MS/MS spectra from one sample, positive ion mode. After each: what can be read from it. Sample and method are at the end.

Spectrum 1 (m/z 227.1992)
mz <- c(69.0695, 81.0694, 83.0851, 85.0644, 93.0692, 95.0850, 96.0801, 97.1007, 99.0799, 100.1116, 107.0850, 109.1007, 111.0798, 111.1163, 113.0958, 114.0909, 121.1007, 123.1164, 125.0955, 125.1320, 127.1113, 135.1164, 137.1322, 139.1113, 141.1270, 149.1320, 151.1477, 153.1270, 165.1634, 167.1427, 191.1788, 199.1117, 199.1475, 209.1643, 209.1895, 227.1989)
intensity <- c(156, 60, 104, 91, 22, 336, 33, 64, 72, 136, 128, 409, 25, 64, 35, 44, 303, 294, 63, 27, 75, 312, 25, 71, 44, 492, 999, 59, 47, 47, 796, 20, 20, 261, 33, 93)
Likely formula C14H26O2 ([M+H]+, ion C14H27O2+). Eluted at 15.6 min.
Annotated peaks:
69.0695 = C5H9+
81.0694 = C6H9+
83.0851 = C6H11+
85.0644 = C5H9O+
95.0850 = C7H11+
97.1007 = C7H13+
99.0799 = C6H11O+
107.0850 = C8H11+
109.1007 = C8H13+
111.1163 = C8H15+
121.1007 = C9H13+
123.1164 = C9H15+
125.0955 = C8H13O+
127.1113 = C8H15O+
139.1113 = C9H15O+
141.1270 = C9H17O+
149.1320 = C11H17+
151.1477 = C11H19+
153.1270 = C10H17O+
165.1634 = C12H21+
167.1427 = C11H19O+
191.1788 = C14H23+
227.1989 = C14H27O2+ (precursor)

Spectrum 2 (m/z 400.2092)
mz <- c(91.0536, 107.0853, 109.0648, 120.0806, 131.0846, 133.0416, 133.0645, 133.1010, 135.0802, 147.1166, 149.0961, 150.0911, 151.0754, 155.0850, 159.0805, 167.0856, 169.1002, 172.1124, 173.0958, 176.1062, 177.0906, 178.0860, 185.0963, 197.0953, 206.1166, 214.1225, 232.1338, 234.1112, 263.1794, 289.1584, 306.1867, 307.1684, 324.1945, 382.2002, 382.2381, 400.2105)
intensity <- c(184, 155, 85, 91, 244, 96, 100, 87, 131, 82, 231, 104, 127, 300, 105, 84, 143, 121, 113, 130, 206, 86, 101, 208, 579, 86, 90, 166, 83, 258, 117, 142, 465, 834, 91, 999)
Ion formula C23H30NO5+; adduct and structure open. Eluted at 15.5 min.
Annotated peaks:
91.0536 = C7H7+
107.0853 = C8H11+
109.0648 = C7H9O+
120.0806 = C8H10N+
131.0846 = C10H11+
133.0645 = C9H9O+
133.1010 = C10H13+
135.0802 = C9H11O+
147.1166 = C11H15+
149.0961 = C10H13O+
150.0911 = C9H12NO+
151.0754 = C9H11O2+
155.0850 = C12H11+
159.0805 = C11H11O+
167.0856 = C13H11+
169.1002 = C13H13+
172.1124 = C12H14N+
173.0958 = C12H13O+
176.1062 = C11H14NO+
177.0906 = C11H13O2+
178.0860 = C10H12NO2+
185.0963 = C13H13O+
197.0953 = C14H13O+
206.1166 = C12H16NO2+
214.1225 = C14H16NO+
234.1112 = C13H16NO3+
289.1584 = C21H21O+
307.1684 = C21H23O2+
324.1945 = C21H26NO2+
382.2002 = C23H28NO4+
400.2105 = C23H30NO5+ (precursor)

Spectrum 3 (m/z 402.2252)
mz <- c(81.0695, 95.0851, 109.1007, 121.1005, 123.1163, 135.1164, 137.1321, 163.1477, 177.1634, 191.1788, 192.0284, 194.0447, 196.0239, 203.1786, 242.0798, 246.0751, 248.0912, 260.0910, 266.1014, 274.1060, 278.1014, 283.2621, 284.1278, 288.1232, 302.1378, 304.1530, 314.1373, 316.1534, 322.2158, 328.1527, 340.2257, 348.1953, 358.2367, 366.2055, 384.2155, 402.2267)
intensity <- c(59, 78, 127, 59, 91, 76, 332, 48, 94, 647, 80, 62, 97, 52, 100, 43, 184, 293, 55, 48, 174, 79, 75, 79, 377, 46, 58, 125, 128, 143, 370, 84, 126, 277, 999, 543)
Ion formula C23H32NO5+; adduct and structure open. Eluted at 16.7 min.
Annotated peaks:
81.0695 = C6H9+
95.0851 = C7H11+
109.1007 = C8H13+
121.1005 = C9H13+
123.1163 = C9H15+
135.1164 = C10H15+
137.1321 = C10H17+
163.1477 = C12H19+
177.1634 = C13H21+
191.1788 = C14H23+
192.0284 = C9H6NO4+
194.0447 = C9H8NO4+
196.0239 = C8H6NO5+
203.1786 = C15H23+
242.0798 = C14H12NO3+
246.0751 = C13H12NO4+
248.0912 = C13H14NO4+
260.0910 = C14H14NO4+
266.1014 = C13H16NO5+
274.1060 = C15H16NO4+
278.1014 = C14H16NO5+
284.1278 = C17H18NO3+
302.1378 = C17H20NO4+
304.1530 = C17H22NO4+
314.1373 = C18H20NO4+
316.1534 = C18H22NO4+
322.2158 = C22H28NO+
328.1527 = C19H22NO4+
340.2257 = C22H30NO2+
348.1953 = C23H26NO2+
358.2367 = C22H32NO3+
366.2055 = C23H28NO3+
384.2155 = C23H30NO4+
402.2267 = C23H32NO5+ (precursor)

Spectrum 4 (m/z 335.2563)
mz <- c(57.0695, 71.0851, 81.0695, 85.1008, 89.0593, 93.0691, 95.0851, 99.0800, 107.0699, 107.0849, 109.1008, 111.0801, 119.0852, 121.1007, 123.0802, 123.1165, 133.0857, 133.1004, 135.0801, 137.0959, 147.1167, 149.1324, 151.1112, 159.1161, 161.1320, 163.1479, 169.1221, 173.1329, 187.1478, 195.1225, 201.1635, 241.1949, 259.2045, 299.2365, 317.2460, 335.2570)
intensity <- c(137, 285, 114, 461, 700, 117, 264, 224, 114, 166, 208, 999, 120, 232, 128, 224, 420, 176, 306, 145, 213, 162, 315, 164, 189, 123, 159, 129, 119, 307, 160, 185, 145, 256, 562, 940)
Likely formula C21H34O3 ([M+H]+, ion C21H35O3+). Eluted at 17.4 min.
Annotated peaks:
57.0695 = C4H9+
71.0851 = C5H11+
81.0695 = C6H9+
85.1008 = C6H13+
93.0691 = C7H9+
95.0851 = C7H11+
99.0800 = C6H11O+
107.0699 = C4H11O3+
107.0849 = C8H11+
109.1008 = C8H13+
111.0801 = C7H11O+
119.0852 = C9H11+
121.1007 = C9H13+
123.0802 = C8H11O+
123.1165 = C9H15+
133.1004 = C10H13+
135.0801 = C9H11O+
137.0959 = C9H13O+
147.1167 = C11H15+
149.1324 = C11H17+
151.1112 = C10H15O+
159.1161 = C12H15+
161.1320 = C12H17+
163.1479 = C12H19+
169.1221 = C10H17O2+
187.1478 = C14H19+
201.1635 = C15H21+
241.1949 = C18H25+
259.2045 = C18H27O+
299.2365 = C21H31O+
317.2460 = C21H33O2+
335.2570 = C21H35O3+ (precursor)

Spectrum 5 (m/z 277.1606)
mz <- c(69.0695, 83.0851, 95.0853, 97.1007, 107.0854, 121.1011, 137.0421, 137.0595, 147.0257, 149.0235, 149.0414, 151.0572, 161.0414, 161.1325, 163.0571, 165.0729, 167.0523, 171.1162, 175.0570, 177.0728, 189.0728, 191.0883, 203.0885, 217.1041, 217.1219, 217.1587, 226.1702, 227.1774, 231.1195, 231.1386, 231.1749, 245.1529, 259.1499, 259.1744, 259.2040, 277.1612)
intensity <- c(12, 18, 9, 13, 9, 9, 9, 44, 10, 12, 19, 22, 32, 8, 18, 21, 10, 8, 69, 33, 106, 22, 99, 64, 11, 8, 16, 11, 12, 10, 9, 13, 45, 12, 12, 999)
Ion formula C17H25OS+; adduct and structure open. Eluted at 17.3 min.
Annotated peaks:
69.0695 = C5H9+
83.0851 = C6H11+
95.0853 = C7H11+
97.1007 = C7H13+
107.0854 = C8H11+
121.1011 = C9H13+
137.0421 = C8H9S+
147.0257 = C9H7S+
149.0414 = C9H9S+
151.0572 = C9H11S+
161.0414 = C10H9S+
161.1325 = C12H17+
163.0571 = C10H11S+
165.0729 = C10H13S+
167.0523 = C9H11OS+
171.1162 = C13H15+
175.0570 = C11H11S+
177.0728 = C11H13S+
189.0728 = C12H13S+
191.0883 = C12H15S+
203.0885 = C13H15S+
217.1041 = C14H17S+
217.1587 = C15H21O+
226.1702 = C17H22+•
231.1195 = C15H19S+
259.1499 = C17H23S+
277.1612 = C17H25OS+ (precursor)

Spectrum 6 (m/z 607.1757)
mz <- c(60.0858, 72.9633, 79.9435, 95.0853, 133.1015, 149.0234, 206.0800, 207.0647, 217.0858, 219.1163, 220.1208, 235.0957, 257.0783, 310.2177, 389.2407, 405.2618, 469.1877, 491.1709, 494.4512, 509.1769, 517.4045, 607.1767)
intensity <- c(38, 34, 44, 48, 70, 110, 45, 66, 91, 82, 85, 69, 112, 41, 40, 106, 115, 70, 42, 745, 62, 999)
Likely formula C30H32O12 ([M+Na]+, ion C30H32NaO12+). Eluted at 17.2 min.
Annotated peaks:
95.0853 = C7H11+
133.1015 = C10H13+
149.0234 = C8H5O3+
207.0647 = C11H11O4+
217.0858 = C13H13O3+
219.1163 = C17H15+
235.0957 = C13H15O4+
257.0783 = C13H14NaO4+
509.1769 = C26H30NaO9+
607.1767 = C30H32NaO12+ (precursor)

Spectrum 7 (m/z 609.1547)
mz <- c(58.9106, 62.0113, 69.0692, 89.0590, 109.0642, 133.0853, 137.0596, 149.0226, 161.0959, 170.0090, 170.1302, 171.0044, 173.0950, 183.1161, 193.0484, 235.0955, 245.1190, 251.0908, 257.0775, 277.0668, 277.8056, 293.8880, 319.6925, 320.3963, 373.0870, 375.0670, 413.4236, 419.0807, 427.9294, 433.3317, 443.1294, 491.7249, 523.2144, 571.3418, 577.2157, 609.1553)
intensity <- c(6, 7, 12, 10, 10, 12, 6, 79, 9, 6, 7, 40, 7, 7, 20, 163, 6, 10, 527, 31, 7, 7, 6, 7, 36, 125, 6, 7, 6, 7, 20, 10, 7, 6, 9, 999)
Likely formula C29H30O13 ([M+Na]+, ion C29H30NaO13+). Eluted at 15.0 min.
Annotated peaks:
149.0226 = C8H5O3+
235.0955 = C13H15O4+
257.0775 = C13H14NaO4+
277.0668 = C12H14NaO6+
373.0870 = C17H18NaO8+
375.0670 = C16H16NaO9+
609.1553 = C29H30NaO13+ (precursor)

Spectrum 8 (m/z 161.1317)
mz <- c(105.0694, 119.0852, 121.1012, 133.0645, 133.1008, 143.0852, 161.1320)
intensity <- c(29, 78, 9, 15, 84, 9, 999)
Ion formula C12H17+; adduct and structure open. Eluted at 15.0 min.
Annotated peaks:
105.0694 = C8H9+
119.0852 = C9H11+
121.1012 = C9H13+
133.1008 = C10H13+
161.1320 = C12H17+ (precursor)

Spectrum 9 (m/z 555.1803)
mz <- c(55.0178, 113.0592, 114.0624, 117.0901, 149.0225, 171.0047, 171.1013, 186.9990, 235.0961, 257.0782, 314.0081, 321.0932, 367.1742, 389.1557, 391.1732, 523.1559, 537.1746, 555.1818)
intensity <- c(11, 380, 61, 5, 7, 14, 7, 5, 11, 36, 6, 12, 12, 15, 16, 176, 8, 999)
Likely formula C27H32O11 ([M+Na]+, ion C27H32NaO11+). Eluted at 16.9 min.
Annotated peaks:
113.0592 = C6H9O2+
257.0782 = C13H14NaO4+
391.1732 = C21H27O7+
523.1559 = C26H28NaO10+
555.1818 = C27H32NaO11+ (precursor)

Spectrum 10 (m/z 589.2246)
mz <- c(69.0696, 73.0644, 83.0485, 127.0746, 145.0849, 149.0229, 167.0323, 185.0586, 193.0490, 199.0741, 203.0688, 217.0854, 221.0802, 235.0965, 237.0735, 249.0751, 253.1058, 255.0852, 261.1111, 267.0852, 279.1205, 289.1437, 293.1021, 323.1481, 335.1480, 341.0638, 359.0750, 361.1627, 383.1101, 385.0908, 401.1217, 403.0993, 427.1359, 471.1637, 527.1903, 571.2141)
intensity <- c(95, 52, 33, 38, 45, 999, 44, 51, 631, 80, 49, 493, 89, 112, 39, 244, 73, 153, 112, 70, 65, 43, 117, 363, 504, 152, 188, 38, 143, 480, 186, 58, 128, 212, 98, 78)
Ion formula probably C30H37O12+. Eluted at 16.7 min.
Annotated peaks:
69.0696 = C5H9+
73.0644 = C4H9O+
145.0849 = C7H13O3+
149.0229 = C8H5O3+
167.0323 = C8H7O4+
185.0586 = C12H9O2+
193.0490 = C10H9O4+
199.0741 = C13H11O2+
203.0688 = C12H11O3+
217.0854 = C13H13O3+
221.0802 = C12H13O4+
235.0965 = C13H15O4+
249.0751 = C13H13O5+
253.1058 = C13H17O5+
255.0852 = C12H15O6+
261.1111 = C15H17O4+
267.0852 = C13H15O6+
323.1481 = C17H23O6+
335.1480 = C18H23O6+
341.0638 = C18H13O7+
359.0750 = C18H15O8+
383.1101 = C21H19O7+
385.0908 = C20H17O8+
401.1217 = C21H21O8+
427.1359 = C23H23O8+
471.1637 = C25H27O9+
527.1903 = C28H31O10+
571.2141 = C30H35O11+

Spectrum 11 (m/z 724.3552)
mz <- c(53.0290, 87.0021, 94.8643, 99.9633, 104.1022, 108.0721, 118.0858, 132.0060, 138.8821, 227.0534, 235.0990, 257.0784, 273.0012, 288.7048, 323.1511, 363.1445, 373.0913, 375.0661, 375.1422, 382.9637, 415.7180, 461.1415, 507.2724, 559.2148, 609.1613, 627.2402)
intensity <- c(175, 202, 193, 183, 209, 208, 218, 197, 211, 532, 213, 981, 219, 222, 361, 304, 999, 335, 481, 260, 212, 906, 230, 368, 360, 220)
Unknown. Eluted at 16.9 min.

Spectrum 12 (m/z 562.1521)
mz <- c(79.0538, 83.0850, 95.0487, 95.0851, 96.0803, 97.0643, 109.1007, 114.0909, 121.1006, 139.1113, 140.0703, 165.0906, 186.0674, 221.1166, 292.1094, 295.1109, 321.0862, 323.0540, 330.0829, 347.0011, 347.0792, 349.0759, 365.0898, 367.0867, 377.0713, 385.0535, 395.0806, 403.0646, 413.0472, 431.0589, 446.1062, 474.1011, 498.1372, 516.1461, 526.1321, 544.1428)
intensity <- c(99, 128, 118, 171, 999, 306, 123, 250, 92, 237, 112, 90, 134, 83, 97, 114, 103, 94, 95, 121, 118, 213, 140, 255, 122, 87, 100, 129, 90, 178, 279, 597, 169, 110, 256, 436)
The ion is best explained as C26H28NO13+. Eluted at 15.3 min.
Annotated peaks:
79.0538 = C6H7+
83.0850 = C6H11+
95.0487 = C6H7O+
95.0851 = C7H11+
96.0803 = C6H10N+
97.0643 = C6H9O+
109.1007 = C8H13+
114.0909 = C6H12NO+
121.1006 = C9H13+
139.1113 = C9H15O+
140.0703 = C7H10NO2+
165.0906 = C10H13O2+
186.0674 = C12H10O2+•
221.1166 = C13H17O3+
295.1109 = C22H15O+
323.0540 = C18H11O6+
349.0759 = C13H17O11+
367.0867 = C13H19O12+
385.0535 = C19H13O9+
395.0806 = C14H19O13+
403.0646 = C19H15O10+
431.0589 = C20H15O11+
446.1062 = C21H20NO10+
474.1011 = C22H20NO11+
498.1372 = C25H24NO10+
526.1321 = C26H24NO11+
544.1428 = C26H26NO12+

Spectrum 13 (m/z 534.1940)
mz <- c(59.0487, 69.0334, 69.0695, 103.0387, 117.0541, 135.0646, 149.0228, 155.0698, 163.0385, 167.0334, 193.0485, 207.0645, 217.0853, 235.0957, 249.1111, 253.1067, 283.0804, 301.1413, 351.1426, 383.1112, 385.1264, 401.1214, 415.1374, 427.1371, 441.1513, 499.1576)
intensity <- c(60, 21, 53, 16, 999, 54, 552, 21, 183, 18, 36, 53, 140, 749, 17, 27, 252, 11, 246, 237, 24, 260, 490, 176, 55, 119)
Ion formula C26H32NO11+; adduct and structure open. Eluted at 16.5 min.
Annotated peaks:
59.0487 = C3H7O+
69.0695 = C5H9+
117.0541 = C5H9O3+
135.0646 = C5H11O4+
149.0228 = C8H5O3+
163.0385 = C9H7O3+
207.0645 = C11H11O4+
217.0853 = C13H13O3+
235.0957 = C13H15O4+
283.0804 = C13H15O7+
351.1426 = C18H23O7+
383.1112 = C21H19O7+
401.1214 = C21H21O8+
415.1374 = C22H23O8+
427.1371 = C23H23O8+
499.1576 = C26H27O10+

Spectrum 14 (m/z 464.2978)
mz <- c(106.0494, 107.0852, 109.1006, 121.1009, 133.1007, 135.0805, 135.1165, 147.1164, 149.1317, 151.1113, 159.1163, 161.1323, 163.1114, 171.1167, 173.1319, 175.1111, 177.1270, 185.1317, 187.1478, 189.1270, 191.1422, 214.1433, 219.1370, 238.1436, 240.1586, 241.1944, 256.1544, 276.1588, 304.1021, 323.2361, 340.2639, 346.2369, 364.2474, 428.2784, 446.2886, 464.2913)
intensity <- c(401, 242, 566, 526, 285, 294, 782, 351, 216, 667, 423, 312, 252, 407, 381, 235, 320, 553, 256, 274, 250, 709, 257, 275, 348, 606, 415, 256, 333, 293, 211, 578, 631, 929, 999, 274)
Ion formula C26H42NO6+; adduct and structure open. Eluted at 15.5 min.
Annotated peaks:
106.0494 = C3H8NO3+
107.0852 = C8H11+
109.1006 = C8H13+
121.1009 = C9H13+
133.1007 = C10H13+
135.0805 = C9H11O+
135.1165 = C10H15+
147.1164 = C11H15+
149.1317 = C11H17+
151.1113 = C10H15O+
159.1163 = C12H15+
161.1323 = C12H17+
163.1114 = C11H15O+
171.1167 = C13H15+
173.1319 = C13H17+
175.1111 = C12H15O+
177.1270 = C12H17O+
185.1317 = C14H17+
187.1478 = C14H19+
189.1270 = C13H17O+
191.1422 = C13H19O+
214.1433 = C11H20NO3+
219.1370 = C14H19O2+
238.1436 = C13H20NO3+
240.1586 = C13H22NO3+
241.1944 = C18H25+
256.1544 = C13H22NO4+
276.1588 = C16H22NO3+
323.2361 = C23H31O+
346.2369 = C21H32NO3+
364.2474 = C21H34NO4+
428.2784 = C26H38NO4+
446.2886 = C26H40NO5+

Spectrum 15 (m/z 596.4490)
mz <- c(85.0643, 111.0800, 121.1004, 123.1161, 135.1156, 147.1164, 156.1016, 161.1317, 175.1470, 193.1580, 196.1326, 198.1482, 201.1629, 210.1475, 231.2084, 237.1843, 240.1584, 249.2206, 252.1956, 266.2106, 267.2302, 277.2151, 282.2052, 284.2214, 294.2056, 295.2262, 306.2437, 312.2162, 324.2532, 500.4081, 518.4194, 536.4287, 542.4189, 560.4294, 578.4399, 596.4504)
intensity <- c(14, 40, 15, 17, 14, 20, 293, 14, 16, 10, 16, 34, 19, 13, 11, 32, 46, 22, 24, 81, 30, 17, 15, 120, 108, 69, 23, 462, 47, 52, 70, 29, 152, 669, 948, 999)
Ion formula C34H62NO7+; adduct and structure open. Eluted at 15.1 min.
Annotated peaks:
111.0800 = C7H11O+
156.1016 = C8H14NO2+
240.1584 = C13H22NO3+
266.2106 = C16H28NO2+
284.2214 = C16H30NO3+
294.2056 = C17H28NO3+
295.2262 = C18H31O3+
312.2162 = C17H30NO4+
500.4081 = C32H54NO3+
518.4194 = C32H56NO4+
542.4189 = C34H56NO4+
560.4294 = C34H58NO5+
578.4399 = C34H60NO6+
596.4504 = C34H62NO7+ (precursor)

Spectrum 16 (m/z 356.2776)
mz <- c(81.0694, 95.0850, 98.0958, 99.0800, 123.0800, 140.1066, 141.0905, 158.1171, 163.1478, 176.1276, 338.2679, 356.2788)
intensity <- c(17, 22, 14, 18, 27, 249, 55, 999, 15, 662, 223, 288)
Ion formula C20H38NO4+; adduct and structure open. Eluted at 17.0 min.
Annotated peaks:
140.1066 = C8H14NO+
141.0905 = C8H13O2+
158.1171 = C8H16NO2+
176.1276 = C8H18NO3+
338.2679 = C20H36NO3+
356.2788 = C20H38NO4+ (precursor)

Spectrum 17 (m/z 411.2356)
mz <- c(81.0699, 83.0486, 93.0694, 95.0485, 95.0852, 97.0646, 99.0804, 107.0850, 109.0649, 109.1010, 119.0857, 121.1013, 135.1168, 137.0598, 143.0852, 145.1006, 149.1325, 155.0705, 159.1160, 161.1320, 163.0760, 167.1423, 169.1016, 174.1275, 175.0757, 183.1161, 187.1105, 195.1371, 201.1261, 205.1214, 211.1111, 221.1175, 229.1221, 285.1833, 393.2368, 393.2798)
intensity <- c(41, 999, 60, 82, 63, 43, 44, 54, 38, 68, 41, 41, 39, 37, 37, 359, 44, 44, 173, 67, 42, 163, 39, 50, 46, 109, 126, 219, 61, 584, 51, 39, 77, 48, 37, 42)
Likely formula C22H34O7 ([M+H]+, ion C22H35O7+). Eluted at 16.0 min.
Annotated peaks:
81.0699 = C6H9+
83.0486 = C5H7O+
93.0694 = C7H9+
95.0485 = C6H7O+
95.0852 = C7H11+
97.0646 = C6H9O+
99.0804 = C6H11O+
107.0850 = C8H11+
109.1010 = C8H13+
119.0857 = C9H11+
121.1013 = C9H13+
145.1006 = C11H13+
149.1325 = C11H17+
155.0705 = C8H11O3+
159.1160 = C12H15+
161.1320 = C12H17+
167.1423 = C11H19O+
183.1161 = C14H15+
187.1105 = C13H15O+
195.1371 = C12H19O2+
201.1261 = C14H17O+
205.1214 = C13H17O2+
211.1111 = C15H15O+
285.1833 = C19H25O2+

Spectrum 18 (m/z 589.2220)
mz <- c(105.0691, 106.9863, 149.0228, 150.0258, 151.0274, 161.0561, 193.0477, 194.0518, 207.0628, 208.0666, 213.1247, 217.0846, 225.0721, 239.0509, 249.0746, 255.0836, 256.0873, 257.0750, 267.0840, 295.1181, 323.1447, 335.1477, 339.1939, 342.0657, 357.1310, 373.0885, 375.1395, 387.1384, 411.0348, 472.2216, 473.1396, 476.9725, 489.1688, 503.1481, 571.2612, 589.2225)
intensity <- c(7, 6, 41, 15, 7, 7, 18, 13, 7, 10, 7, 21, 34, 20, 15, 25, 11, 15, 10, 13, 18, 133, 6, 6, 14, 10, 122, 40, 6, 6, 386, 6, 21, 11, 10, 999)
Likely formula C28H38O12 ([M+Na]+, ion C28H38NaO12+). Eluted at 16.3 min.
Annotated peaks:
149.0228 = C8H5O3+
217.0846 = C13H13O3+
225.0721 = C9H14NaO5+
239.0509 = C9H12NaO6+
255.0836 = C10H16NaO6+
323.1447 = C15H24NaO6+
335.1477 = C18H23O6+
375.1395 = C18H24NaO7+
473.1396 = C22H26NaO10+
589.2225 = C28H38NaO12+ (precursor)

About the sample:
Source given for the study: environmental samples
Instrument: LTQ Orbitrap Elite
Extract: solid phase extraction, PPL 200 mg
Material: bulk seawater dissolved organic matter
Dataset: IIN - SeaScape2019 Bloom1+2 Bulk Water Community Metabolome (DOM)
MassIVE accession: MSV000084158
